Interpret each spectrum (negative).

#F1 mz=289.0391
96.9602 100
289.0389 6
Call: Ion C11H13O7S-, likely [M-H]- of C11H14O7S; structure open. Collision energy 27.5.
Annotated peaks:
96.9602 HO4S- (loss of C11H12O3)
289.0389 precursor

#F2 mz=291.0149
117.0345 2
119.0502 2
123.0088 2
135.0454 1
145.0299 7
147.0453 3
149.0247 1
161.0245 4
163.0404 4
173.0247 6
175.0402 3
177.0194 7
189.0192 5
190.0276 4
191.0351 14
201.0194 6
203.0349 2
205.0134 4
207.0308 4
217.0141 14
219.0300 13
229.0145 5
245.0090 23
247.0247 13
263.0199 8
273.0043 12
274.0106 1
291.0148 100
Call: The ion is C13H7O8-. Collision energy 27.5.
Annotated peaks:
145.0299 C9H5O2- (loss of C4H2O6)
161.0245 C9H5O3- (loss of C4H2O5)
175.0402 C10H7O3- (loss of C3O5)
177.0194 C9H5O4- (loss of C4H2O4)
190.0276 C10H6O4-•
191.0351 C10H7O4- (loss of C3O4)
203.0349 C11H7O4- (loss of C2O4)
207.0308 C10H7O5- (loss of C3O3)
219.0300 C11H7O5- (loss of C2O3)
247.0247 C12H7O6- (loss of CO2)
263.0199 C12H7O7- (loss of CO)
291.0148 precursor

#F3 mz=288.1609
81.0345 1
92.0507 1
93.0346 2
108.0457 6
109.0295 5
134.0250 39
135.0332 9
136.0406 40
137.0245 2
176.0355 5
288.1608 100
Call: Ion C17H22NO3-, likely [M-H]- of C17H23NO3; structure open. Collision energy 27.5.
Annotated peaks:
93.0346 C6H5O- (loss of C11H17NO2)
108.0457 C6H6NO- (loss of C11H16O2)
109.0295 C6H5O2- (loss of C11H17NO)
134.0250 C7H4NO2- (loss of C10H18O)
135.0332 C7H5NO2-•
136.0406 C7H6NO2- (loss of C10H16O)
137.0245 C7H5O3- (loss of C10H17N)
176.0355 C9H6NO3- (loss of C8H16)
288.1608 precursor

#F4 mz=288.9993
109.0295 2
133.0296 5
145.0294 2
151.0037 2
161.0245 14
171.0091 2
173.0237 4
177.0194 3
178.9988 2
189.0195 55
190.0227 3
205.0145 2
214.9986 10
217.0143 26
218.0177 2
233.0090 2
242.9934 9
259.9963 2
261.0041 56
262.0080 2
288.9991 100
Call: The ion is C13H5O8-. Collision energy 27.5.

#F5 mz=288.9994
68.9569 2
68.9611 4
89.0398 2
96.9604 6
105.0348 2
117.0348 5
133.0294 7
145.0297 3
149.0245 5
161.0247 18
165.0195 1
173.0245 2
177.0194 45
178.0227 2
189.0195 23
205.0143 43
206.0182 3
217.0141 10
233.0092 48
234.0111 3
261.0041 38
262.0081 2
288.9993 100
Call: Level 3: related to the [M-H]- ion of Oosporein, CC1=C(O)C(=O)C(C2=C(O)C(=O)C(C)=C(O)C2=O)=C(O)C1=O, with -CH4 (-16.0313 Da). That gives C13H6O8 ([M-H]-). The scaffold is a hypothesis. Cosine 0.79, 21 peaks. Collision energy 27.5.

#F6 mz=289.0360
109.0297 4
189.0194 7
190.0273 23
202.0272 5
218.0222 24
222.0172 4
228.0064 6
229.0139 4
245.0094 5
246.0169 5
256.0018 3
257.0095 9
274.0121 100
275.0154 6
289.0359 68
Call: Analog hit: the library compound | COc1cc(O)cc2oc3cc(O)ccc3c(=O)c12 | [M-H]- | delta +31.9898 | +O2. Formula C14H10O7, [M-H]-. The link is tentative. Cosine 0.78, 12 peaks. Collision energy 27.5.
Annotated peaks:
190.0273 C10H6O4-•
218.0222 C11H6O5-•
289.0359 precursor

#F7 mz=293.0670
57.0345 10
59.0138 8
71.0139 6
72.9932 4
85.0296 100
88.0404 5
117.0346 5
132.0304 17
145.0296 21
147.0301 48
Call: The ion is C14H13O7-. Likely class: Cinnamic acids and derivatives. Collision energy 27.5.
Annotated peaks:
57.0345 C3H5O-
59.0138 C2H3O2-
71.0139 C3H3O2-
85.0296 C4H5O2-
117.0346 C8H5O- (loss of C6H8O6)
145.0296 C9H5O2- (loss of C5H8O5)
147.0301 C5H7O5- (loss of C9H6O2)

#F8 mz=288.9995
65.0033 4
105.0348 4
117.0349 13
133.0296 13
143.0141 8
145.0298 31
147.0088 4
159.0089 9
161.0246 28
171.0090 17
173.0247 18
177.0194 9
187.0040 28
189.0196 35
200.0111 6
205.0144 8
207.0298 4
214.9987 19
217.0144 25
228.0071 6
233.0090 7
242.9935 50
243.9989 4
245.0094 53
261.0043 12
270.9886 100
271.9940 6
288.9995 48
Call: The ion is C13H5O8-. Collision energy 27.5.

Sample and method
Source given for the study: Persicaria chinensis
Acquired on: Q Exactive
Dataset: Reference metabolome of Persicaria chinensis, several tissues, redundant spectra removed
